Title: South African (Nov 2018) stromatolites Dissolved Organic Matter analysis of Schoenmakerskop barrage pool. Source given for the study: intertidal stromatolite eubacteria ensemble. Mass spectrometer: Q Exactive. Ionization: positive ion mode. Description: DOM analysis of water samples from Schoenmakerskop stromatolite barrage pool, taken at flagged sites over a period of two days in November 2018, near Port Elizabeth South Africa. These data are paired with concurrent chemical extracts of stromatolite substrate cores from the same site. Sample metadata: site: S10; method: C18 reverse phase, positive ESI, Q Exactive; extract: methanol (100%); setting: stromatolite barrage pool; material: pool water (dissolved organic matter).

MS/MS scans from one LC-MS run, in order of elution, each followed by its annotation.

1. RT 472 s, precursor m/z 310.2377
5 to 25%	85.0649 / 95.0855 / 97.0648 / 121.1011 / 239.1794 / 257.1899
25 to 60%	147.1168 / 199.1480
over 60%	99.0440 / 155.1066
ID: Ion formula C18H32NO3+; adduct and structure open.
Peak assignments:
  257.1899 C18H25O+ loss of 2 H2O + NH3
  239.1794 C18H23+ loss of H9NO3
  199.1480 C15H19+
  155.1066 C9H15O2+
  147.1168 C11H15+
  99.0440 C5H7O2+
  97.0648 C6H9O+
  95.0855 C7H11+
  85.0649 C5H9O+

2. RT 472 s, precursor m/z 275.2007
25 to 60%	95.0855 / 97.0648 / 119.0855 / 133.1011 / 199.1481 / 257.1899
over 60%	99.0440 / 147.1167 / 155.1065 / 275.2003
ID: Ion formula C18H27O2+; adduct and structure open.
Peak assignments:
  275.2003 C18H27O2+ precursor
  257.1899 C18H25O+ loss of H2O
  199.1481 C15H19+ loss of C3H8O2
  155.1065 C9H15O2+
  147.1167 C11H15+
  133.1011 C10H13+
  119.0855 C9H11+
  99.0440 C5H7O2+
  97.0648 C6H9O+
  95.0855 C7H11+

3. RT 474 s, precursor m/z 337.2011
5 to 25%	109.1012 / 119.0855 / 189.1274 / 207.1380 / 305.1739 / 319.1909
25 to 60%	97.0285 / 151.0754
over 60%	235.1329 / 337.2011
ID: Ion formula C19H29O5+; adduct and structure open.
Peak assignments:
  337.2011 C19H29O5+ precursor
  319.1909 C19H27O4+ loss of H2O
  305.1739 C18H25O4+ loss of CH4O
  235.1329 C14H19O3+
  207.1380 C13H19O2+
  189.1274 C13H17O+
  151.0754 C9H11O2+
  119.0855 C9H11+
  109.1012 C8H13+
  97.0285 C5H5O2+

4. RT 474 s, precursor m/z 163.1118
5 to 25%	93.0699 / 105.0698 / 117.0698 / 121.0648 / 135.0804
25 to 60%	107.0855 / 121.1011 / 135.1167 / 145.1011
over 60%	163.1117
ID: Ion formula C11H15O+; adduct and structure open.
Peak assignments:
  163.1117 C11H15O+ precursor
  145.1011 C11H13+ loss of H2O
  135.1167 C10H15+ loss of CO
  135.0804 C9H11O+ loss of C2H4
  121.0648 C8H9O+ loss of C3H6
  117.0698 C9H9+ loss of C2H6O
  107.0855 C8H11+ loss of C3H4O
  105.0698 C8H9+ loss of C3H6O
  93.0699 C7H9+ loss of C4H6O

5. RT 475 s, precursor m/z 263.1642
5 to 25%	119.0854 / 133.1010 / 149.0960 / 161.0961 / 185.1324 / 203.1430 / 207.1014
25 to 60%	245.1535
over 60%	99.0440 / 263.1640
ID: Ion formula C16H23O3+; adduct and structure open.
Peak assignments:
  263.1640 C16H23O3+ precursor
  245.1535 C16H21O2+ loss of H2O
  207.1014 C12H15O3+ loss of C4H8
  203.1430 C14H19O+ loss of C2H4O2
  185.1324 C14H17+ loss of C2H6O3
  161.0961 C11H13O+
  149.0960 C10H13O+
  133.1010 C10H13+
  119.0854 C9H11+
  99.0440 C5H7O2+

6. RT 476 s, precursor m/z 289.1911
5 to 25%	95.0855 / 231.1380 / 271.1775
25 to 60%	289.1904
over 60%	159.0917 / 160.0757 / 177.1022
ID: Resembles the [M+H]+ spectrum of Trp-C7:0 (CCCCCCC(=O)NC(Cc1c[nH]c2ccccc12)C(=O)O, m/z 317.1860); the precursor differs by -CO. (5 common, 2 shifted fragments) Likely C17H24N2O2, observed as [M+H]+. The scaffold is a hypothesis.
Peak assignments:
  289.1904 C17H25N2O2+ precursor
  177.1022 C10H13N2O+
  160.0757 C10H10NO+
  159.0917 C10H11N2+
  95.0855 C7H11+

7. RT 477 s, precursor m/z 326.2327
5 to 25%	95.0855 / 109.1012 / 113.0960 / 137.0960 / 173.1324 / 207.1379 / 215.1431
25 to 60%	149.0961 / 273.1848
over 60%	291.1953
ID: Ion formula C18H32NO4+; adduct and structure open.
Peak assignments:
  291.1953 C18H27O3+ loss of H2O + NH3
  273.1848 C18H25O2+ loss of 2 H2O + NH3
  215.1431 C15H19O+
  207.1379 C13H19O2+
  173.1324 C13H17+
  149.0961 C10H13O+
  137.0960 C9H13O+
  113.0960 C7H13O+
  109.1012 C8H13+
  95.0855 C7H11+

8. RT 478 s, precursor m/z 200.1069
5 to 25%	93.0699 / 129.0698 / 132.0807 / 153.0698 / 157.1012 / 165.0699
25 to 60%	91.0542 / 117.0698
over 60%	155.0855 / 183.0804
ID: Ion formula C13H14NO+; adduct and structure open.
Peak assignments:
  183.0804 C13H11O+ loss of NH3
  165.0699 C13H9+ loss of H2O + NH3
  157.1012 C12H13+ loss of HNCO
  155.0855 C12H11+ loss of CH3NO
  153.0698 C12H9+ loss of CH5NO
  132.0807 C9H10N+ loss of C4H4O
  129.0698 C10H9+ loss of C3H5NO
  117.0698 C9H9+ loss of C4H5NO
  93.0699 C7H9+
  91.0542 C7H7+

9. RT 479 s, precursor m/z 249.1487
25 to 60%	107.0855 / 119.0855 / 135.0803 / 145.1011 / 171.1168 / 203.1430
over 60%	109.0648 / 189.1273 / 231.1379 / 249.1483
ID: Ion formula C15H21O3+; adduct and structure open.
Peak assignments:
  249.1483 C15H21O3+ precursor
  231.1379 C15H19O2+ loss of H2O
  203.1430 C14H19O+ loss of CH2O2
  189.1273 C13H17O+ loss of C2H4O2
  171.1168 C13H15+ loss of C2H6O3
  145.1011 C11H13+
  135.0803 C9H11O+
  119.0855 C9H11+
  109.0648 C7H9O+
  107.0855 C8H11+

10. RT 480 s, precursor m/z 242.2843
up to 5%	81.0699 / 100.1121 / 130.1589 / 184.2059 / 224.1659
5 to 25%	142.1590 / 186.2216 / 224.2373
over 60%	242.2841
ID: Best structure, with high confidence: Tetrabutylammonium, CCCC[N+](CCCC)(CCCC)CCCC (C16H36N, [M]+). Class: Organonitrogen compounds.
Ranked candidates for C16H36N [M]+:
  Tetrabutylammonium, CCCC[N+](CCCC)(CCCC)CCCC: 0.92
  none of these: 0.08
Peak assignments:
  242.2841 C16H36N+ precursor
  186.2216 C12H28N+ loss of C4H8
  184.2059 C12H26N+ loss of C4H10
  142.1590 C9H20N+
  130.1589 C8H20N+
  100.1121 C6H14N+

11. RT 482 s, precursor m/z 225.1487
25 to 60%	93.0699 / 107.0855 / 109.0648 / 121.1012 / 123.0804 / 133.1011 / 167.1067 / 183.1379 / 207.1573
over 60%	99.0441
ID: Ion formula C13H21O3+; adduct and structure open.
Peak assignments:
  183.1379 C11H19O2+ loss of C2H2O
  167.1067 C10H15O2+ loss of C3H6O
  133.1011 C10H13+ loss of C3H8O3
  123.0804 C8H11O+
  109.0648 C7H9O+
  107.0855 C8H11+
  99.0441 C5H7O2+
  93.0699 C7H9+

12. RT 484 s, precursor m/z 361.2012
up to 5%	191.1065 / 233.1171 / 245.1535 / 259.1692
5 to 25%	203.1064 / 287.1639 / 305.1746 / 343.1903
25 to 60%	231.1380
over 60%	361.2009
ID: Ion formula C21H29O5+; adduct and structure open.
Peak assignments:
  361.2009 C21H29O5+ precursor
  343.1903 C21H27O4+ loss of H2O
  305.1746 C18H25O4+ loss of C3H4O
  287.1639 C18H23O3+ loss of C3H6O2
  259.1692 C17H23O2+
  245.1535 C16H21O2+
  233.1171 C14H17O3+
  231.1380 C15H19O2+
  203.1064 C13H15O2+
  191.1065 C12H15O2+

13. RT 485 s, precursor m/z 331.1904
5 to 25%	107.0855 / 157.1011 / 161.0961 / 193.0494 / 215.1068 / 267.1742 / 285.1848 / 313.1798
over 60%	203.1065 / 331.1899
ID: Ion formula C20H27O4+; adduct and structure open.
Peak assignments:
  331.1899 C20H27O4+ precursor
  313.1798 C20H25O3+ loss of H2O
  285.1848 C19H25O2+ loss of CH2O2
  267.1742 C19H23O+ loss of CH2O2 + H2O
  215.1068 C14H15O2+
  203.1065 C13H15O2+
  193.0494 C10H9O4+
  161.0961 C11H13O+
  157.1011 C12H13+
  107.0855 C8H11+

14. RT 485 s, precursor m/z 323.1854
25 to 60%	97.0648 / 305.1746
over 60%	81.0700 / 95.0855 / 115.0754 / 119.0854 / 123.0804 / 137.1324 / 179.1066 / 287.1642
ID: Ion formula C18H27O5+; adduct and structure open.
Peak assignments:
  305.1746 C18H25O4+ loss of H2O
  287.1642 C18H23O3+ loss of 2 H2O
  179.1066 C11H15O2+
  137.1324 C10H17+
  123.0804 C8H11O+
  119.0854 C9H11+
  115.0754 C6H11O2+
  97.0648 C6H9O+
  95.0855 C7H11+
  81.0700 C6H9+

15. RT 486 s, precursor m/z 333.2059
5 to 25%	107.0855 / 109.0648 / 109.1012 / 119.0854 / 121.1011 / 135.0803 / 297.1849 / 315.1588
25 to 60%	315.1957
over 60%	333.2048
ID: Ion formula C20H29O4+; adduct and structure open.
Peak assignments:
  333.2048 C20H29O4+ precursor
  315.1957 C20H27O3+ loss of H2O
  297.1849 C20H25O2+ loss of 2 H2O
  135.0803 C9H11O+
  119.0854 C9H11+
  109.1012 C8H13+
  109.0648 C7H9O+
  107.0855 C8H11+

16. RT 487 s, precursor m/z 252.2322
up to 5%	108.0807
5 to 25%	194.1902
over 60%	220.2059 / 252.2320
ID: Ion formula C16H30NO+; adduct and structure open.
Peak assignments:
  252.2320 C16H30NO+ precursor
  220.2059 C15H26N+ loss of CH4O
  194.1902 C13H24N+ loss of C3H6O
  108.0807 C7H10N+

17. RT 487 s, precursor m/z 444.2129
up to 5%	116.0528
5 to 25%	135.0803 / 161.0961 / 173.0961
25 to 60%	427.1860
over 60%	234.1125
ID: Ion formula C23H30N3O6+; adduct and structure open. Class: Benzene and substituted derivatives.
Peak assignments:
  427.1860 C23H27N2O6+ loss of NH3
  234.1125 C13H16NO3+
  173.0961 C12H13O+
  161.0961 C11H13O+
  135.0803 C9H11O+

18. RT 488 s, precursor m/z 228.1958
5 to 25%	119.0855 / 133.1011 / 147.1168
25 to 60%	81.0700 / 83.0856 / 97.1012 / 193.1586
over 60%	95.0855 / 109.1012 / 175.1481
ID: Ion formula C13H26NO2+; adduct and structure open. Class: Fatty Acyls.
Peak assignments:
  193.1586 C13H21O+ loss of H2O + NH3
  175.1481 C13H19+ loss of 2 H2O + NH3
  147.1168 C11H15+ loss of C2H11NO2
  133.1011 C10H13+ loss of C3H13NO2
  119.0855 C9H11+
  109.1012 C8H13+
  97.1012 C7H13+
  95.0855 C7H11+
  83.0856 C6H11+
  81.0700 C6H9+

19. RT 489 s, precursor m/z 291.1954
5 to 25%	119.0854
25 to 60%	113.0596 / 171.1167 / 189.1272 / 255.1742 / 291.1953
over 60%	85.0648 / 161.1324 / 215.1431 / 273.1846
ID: Ion formula C18H27O3+; adduct and structure open.
Peak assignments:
  291.1953 C18H27O3+ precursor
  273.1846 C18H25O2+ loss of H2O
  255.1742 C18H23O+ loss of 2 H2O
  215.1431 C15H19O+ loss of C3H8O2
  189.1272 C13H17O+
  171.1167 C13H15+
  161.1324 C12H17+
  119.0854 C9H11+
  113.0596 C6H9O2+
  85.0648 C5H9O+

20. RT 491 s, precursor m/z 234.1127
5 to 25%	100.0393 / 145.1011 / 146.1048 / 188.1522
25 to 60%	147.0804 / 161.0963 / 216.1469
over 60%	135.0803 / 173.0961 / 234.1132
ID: Ion formula C13H16NO3+; adduct and structure open.
Peak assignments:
  234.1132 C13H16NO3+ precursor
  173.0961 C12H13O+ loss of CH3NO2
  161.0963 C11H13O+ loss of C2H3NO2
  147.0804 C10H11O+ loss of C3H5NO2
  145.1011 C11H13+ loss of C2H3NO3
  135.0803 C9H11O+ loss of C4H5NO2
  100.0393 C4H6NO2+

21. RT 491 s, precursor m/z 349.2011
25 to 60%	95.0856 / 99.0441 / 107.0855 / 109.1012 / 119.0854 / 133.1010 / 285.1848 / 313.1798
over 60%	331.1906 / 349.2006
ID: Ion formula C20H29O5+; adduct and structure open.
Peak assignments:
  349.2006 C20H29O5+ precursor
  331.1906 C20H27O4+ loss of H2O
  313.1798 C20H25O3+ loss of 2 H2O
  285.1848 C19H25O2+ loss of CH2O2 + H2O
  133.1010 C10H13+
  119.0854 C9H11+
  109.1012 C8H13+
  107.0855 C8H11+
  99.0441 C5H7O2+
  95.0856 C7H11+

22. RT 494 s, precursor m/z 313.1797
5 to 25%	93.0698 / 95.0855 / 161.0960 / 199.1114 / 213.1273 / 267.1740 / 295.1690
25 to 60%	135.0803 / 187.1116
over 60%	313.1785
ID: Ion formula C20H25O3+; adduct and structure open. May be an in-source fragment of 21.
Peak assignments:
  313.1785 C20H25O3+ precursor
  295.1690 C20H23O2+ loss of H2O
  267.1740 C19H23O+ loss of CH2O2
  213.1273 C15H17O+
  199.1114 C14H15O+
  187.1116 C13H15O+
  161.0960 C11H13O+
  135.0803 C9H11O+
  95.0855 C7H11+
  93.0698 C7H9+

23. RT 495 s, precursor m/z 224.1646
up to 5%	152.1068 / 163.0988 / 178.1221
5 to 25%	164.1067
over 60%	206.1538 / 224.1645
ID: Likely formula C13H21NO2 ([M+H]+, ion C13H22NO2+).
Peak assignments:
  224.1645 C13H22NO2+ precursor
  206.1538 C13H20NO+ loss of H2O
  178.1221 C11H16NO+ loss of C2H6O
  164.1067 C10H14NO+ loss of C3H8O
  152.1068 C9H14NO+ loss of C4H8O

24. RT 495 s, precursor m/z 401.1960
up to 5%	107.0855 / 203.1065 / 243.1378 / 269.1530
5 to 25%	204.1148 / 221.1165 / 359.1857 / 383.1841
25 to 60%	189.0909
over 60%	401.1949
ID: Ion formula C23H29O6+; adduct and structure open.
Peak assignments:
  401.1949 C23H29O6+ precursor
  383.1841 C23H27O5+ loss of H2O
  359.1857 C21H27O5+ loss of C2H2O
  269.1530 C18H21O2+
  243.1378 C16H19O2+
  221.1165 C13H17O3+
  204.1148 C13H16O2+•
  203.1065 C13H15O2+
  189.0909 C12H13O2+
  107.0855 C8H11+

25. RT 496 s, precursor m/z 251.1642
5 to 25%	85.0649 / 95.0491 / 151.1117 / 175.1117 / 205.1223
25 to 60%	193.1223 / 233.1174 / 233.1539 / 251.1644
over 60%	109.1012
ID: Ion formula C15H23O3+; adduct and structure open.
Peak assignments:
  251.1644 C15H23O3+ precursor
  233.1539 C15H21O2+ loss of H2O
  205.1223 C13H17O2+ loss of C2H6O
  193.1223 C12H17O2+ loss of C3H6O
  175.1117 C12H15O+ loss of C3H8O2
  151.1117 C10H15O+
  109.1012 C8H13+
  95.0491 C6H7O+
  85.0649 C5H9O+

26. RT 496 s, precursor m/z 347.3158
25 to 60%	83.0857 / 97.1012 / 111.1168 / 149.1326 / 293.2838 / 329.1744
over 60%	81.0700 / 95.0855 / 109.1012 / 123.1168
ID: Ion formula C20H43O4+; adduct and structure open. Another ion of the same compound would help confirm this.
Peak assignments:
  293.2838 C20H37O+ loss of 3 H2O
  149.1326 C11H17+
  123.1168 C9H15+
  111.1168 C8H15+
  109.1012 C8H13+
  97.1012 C7H13+
  95.0855 C7H11+
  83.0857 C6H11+
  81.0700 C6H9+

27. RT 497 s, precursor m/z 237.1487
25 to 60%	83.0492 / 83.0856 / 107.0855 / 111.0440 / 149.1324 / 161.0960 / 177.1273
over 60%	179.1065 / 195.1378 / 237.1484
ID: Ion formula C14H21O3+; adduct and structure open.
Peak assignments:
  237.1484 C14H21O3+ precursor
  195.1378 C12H19O2+ loss of C2H2O
  179.1065 C11H15O2+ loss of C3H6O
  177.1273 C12H17O+ loss of C2H4O2
  161.0960 C11H13O+ loss of C3H8O2
  149.1324 C11H17+ loss of C3H4O3
  111.0440 C6H7O2+
  107.0855 C8H11+
  83.0856 C6H11+
  83.0492 C5H7O+

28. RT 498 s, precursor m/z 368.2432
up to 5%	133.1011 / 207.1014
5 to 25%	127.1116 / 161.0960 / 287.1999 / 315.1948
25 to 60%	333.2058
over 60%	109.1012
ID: Likely formula C20H30O5 ([M+NH4]+, ion C20H34NO5+).
Ranked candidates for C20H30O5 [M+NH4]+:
  Chalcolactone, CC1CC(C)C(O)C(C)C(=O)CC(=O)OC(C)C(C)C=CC=CC1=O: 0.10
  none of these: 0.90
Peak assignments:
  333.2058 C20H29O4+ loss of H2O + NH3
  315.1948 C20H27O3+ loss of 2 H2O + NH3
  287.1999 C19H27O2+ loss of CH7NO3
  207.1014 C12H15O3+
  161.0960 C11H13O+
  133.1011 C10H13+
  127.1116 C8H15O+
  109.1012 C8H13+

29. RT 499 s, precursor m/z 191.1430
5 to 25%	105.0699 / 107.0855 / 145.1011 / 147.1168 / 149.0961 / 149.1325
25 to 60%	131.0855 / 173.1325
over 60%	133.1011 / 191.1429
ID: Ion formula C13H19O+; adduct and structure open.
Peak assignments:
  191.1429 C13H19O+ precursor
  173.1325 C13H17+ loss of H2O
  149.1325 C11H17+ loss of C2H2O
  149.0961 C10H13O+ loss of C3H6
  147.1168 C11H15+ loss of C2H4O
  145.1011 C11H13+ loss of C2H6O
  133.1011 C10H13+ loss of C3H6O
  131.0855 C10H11+ loss of C3H8O
  107.0855 C8H11+ loss of C5H8O
  105.0699 C8H9+ loss of C5H10O

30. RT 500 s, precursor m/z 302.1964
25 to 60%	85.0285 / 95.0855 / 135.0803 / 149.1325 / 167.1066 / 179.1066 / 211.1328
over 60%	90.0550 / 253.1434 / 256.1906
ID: Likely formula C15H27NO5 ([M+H]+, ion C15H28NO5+).
Peak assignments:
  256.1906 C14H26NO3+ loss of CH2O2
  253.1434 C14H21O4+ loss of CH7NO
  211.1328 C12H19O3+ loss of C3H9NO2
  167.1066 C10H15O2+
  149.1325 C11H17+
  135.0803 C9H11O+
  95.0855 C7H11+
  90.0550 C3H8NO2+
  85.0285 C4H5O2+

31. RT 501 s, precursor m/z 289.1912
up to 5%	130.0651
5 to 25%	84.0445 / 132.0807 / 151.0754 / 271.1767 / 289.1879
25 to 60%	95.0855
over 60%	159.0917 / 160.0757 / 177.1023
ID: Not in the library, but it fragments like Trp-C7:0 (CCCCCCC(=O)NC(Cc1c[nH]c2ccccc12)C(=O)O) offset by -27.9949 = -CO. 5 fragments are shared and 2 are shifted. Likely C17H24N2O2, observed as [M+H]+. The scaffold is a hypothesis.
Peak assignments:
  289.1879 C17H25N2O2+ precursor
  177.1023 C10H13N2O+
  160.0757 C10H10NO+
  159.0917 C10H11N2+
  132.0807 C9H10N+
  130.0651 C9H8N+
  95.0855 C7H11+

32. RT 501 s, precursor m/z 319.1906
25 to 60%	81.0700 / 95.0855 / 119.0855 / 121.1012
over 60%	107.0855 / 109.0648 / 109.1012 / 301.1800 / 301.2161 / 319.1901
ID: Ion formula C19H27O4+; adduct and structure open.
Peak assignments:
  319.1901 C19H27O4+ precursor
  301.1800 C19H25O3+ loss of H2O
  119.0855 C9H11+
  109.1012 C8H13+
  109.0648 C7H9O+
  107.0855 C8H11+
  95.0855 C7H11+
  81.0700 C6H9+

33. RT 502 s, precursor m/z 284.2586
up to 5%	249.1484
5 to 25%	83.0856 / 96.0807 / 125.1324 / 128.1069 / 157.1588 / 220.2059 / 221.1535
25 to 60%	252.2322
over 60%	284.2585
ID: Likely formula C17H33NO2 ([M+H]+, ion C17H34NO2+).
Peak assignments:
  284.2585 C17H34NO2+ precursor
  252.2322 C16H30NO+ loss of CH4O
  220.2059 C15H26N+ loss of C2H8O2
  157.1588 C10H21O+
  128.1069 C7H14NO+
  125.1324 C9H17+
  96.0807 C6H10N+
  83.0856 C6H11+

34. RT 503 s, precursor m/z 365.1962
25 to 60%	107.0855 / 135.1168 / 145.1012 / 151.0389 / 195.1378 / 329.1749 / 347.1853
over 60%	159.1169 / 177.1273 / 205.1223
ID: Ion formula C20H29O6+; adduct and structure open.
Peak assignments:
  347.1853 C20H27O5+ loss of H2O
  329.1749 C20H25O4+ loss of 2 H2O
  205.1223 C13H17O2+
  195.1378 C12H19O2+
  177.1273 C12H17O+
  159.1169 C12H15+
  151.0389 C8H7O3+
  145.1012 C11H13+
  135.1168 C10H15+
  107.0855 C8H11+

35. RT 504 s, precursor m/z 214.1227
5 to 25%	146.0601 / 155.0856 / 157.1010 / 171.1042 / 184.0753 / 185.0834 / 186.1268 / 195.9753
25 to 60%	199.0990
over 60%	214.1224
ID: Ion formula C14H16NO+; adduct and structure open.
Peak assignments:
  214.1224 C14H16NO+ precursor
  199.0990 C13H13NO+•
  186.1268 C13H16N+ loss of CO
  185.0834 C12H11NO+•
  184.0753 C12H10NO+ loss of C2H6
  171.1042 C12H13N+•
  157.1010 C12H13+ loss of C2H3NO
  155.0856 C12H11+ loss of C2H5NO
  146.0601 C9H8NO+ loss of C5H8

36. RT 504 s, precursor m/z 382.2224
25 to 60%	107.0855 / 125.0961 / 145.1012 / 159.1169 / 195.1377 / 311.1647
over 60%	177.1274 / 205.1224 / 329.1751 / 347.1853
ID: Likely formula C20H28O6 ([M+NH4]+, ion C20H32NO6+).
Peak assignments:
  347.1853 C20H27O5+ loss of H2O + NH3
  329.1751 C20H25O4+ loss of 2 H2O + NH3
  311.1647 C20H23O3+ loss of H9NO3
  205.1224 C13H17O2+
  195.1377 C12H19O2+
  177.1274 C12H17O+
  159.1169 C12H15+
  145.1012 C11H13+
  125.0961 C8H13O+
  107.0855 C8H11+

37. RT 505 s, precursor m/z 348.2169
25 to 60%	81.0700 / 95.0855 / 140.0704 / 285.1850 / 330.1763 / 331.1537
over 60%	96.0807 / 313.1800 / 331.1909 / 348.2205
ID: Unknown.

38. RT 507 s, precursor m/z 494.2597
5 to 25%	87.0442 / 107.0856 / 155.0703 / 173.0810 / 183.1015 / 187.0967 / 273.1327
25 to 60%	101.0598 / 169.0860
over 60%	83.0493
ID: Likely formula C22H36O11 ([M+NH4]+, ion C22H40NO11+).
Peak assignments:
  273.1327 C13H21O6+
  187.0967 C9H15O4+
  183.1015 C10H15O3+
  173.0810 C8H13O4+
  169.0860 C9H13O3+
  155.0703 C8H11O3+
  107.0856 C8H11+
  101.0598 C5H9O2+
  87.0442 C4H7O2+
  83.0493 C5H7O+
